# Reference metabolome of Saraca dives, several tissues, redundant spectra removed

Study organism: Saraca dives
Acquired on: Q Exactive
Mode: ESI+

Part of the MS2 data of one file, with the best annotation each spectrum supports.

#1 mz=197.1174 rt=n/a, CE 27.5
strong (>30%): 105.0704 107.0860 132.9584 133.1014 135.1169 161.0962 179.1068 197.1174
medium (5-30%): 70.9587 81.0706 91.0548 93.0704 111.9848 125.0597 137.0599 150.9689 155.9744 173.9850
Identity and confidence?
Level 3: C11H16O3 | [M+H]+ | Loliolide or isomer | CC1(C)CC(O)CC2(C)OC(=O)C=C12

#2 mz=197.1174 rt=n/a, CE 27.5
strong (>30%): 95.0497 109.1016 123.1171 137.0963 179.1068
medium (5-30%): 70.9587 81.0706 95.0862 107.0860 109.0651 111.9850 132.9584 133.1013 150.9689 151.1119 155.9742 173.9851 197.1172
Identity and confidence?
C11H17O3+; most likely C11H16O3 as [M+H]+. No structure assigned. Confidence 1.00.
Possible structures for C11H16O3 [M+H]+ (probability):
  Loliolide, CC1(C)CC(O)CC2(C)OC(=O)C=C12: 37%
  CC12CCC(C(C(=O)O)C1=O)C2(C)C: 12%
  4-hydroxy-4,8,8-trimethyl-9-oxabicyclo[4.2.1]non-1-en-3-one, CC1(C)CC2CC(C)(O)C(=O)C=C1O2: 3%
  none of these: 48%

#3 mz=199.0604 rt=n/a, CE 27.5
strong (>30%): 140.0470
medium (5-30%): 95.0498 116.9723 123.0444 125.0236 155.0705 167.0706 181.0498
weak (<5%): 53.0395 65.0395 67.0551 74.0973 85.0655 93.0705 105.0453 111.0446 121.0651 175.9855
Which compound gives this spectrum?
Formula C9H10O5, ion [M+H]+. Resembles Syringic acid (COc1cc(C(=O)O)cc(OC)c1O) but not peak for peak; possibly an isomer.

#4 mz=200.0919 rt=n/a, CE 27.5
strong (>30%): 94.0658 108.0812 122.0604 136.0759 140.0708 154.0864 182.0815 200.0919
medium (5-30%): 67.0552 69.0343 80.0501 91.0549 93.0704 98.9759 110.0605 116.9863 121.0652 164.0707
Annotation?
Ion formula C9H14NO4+; adduct and structure open. Confidence 1.00.

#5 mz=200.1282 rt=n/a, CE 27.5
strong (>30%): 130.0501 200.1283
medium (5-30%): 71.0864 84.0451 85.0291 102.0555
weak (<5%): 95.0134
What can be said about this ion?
Ion formula C10H18NO3+; adduct and structure open. Confidence 0.98.
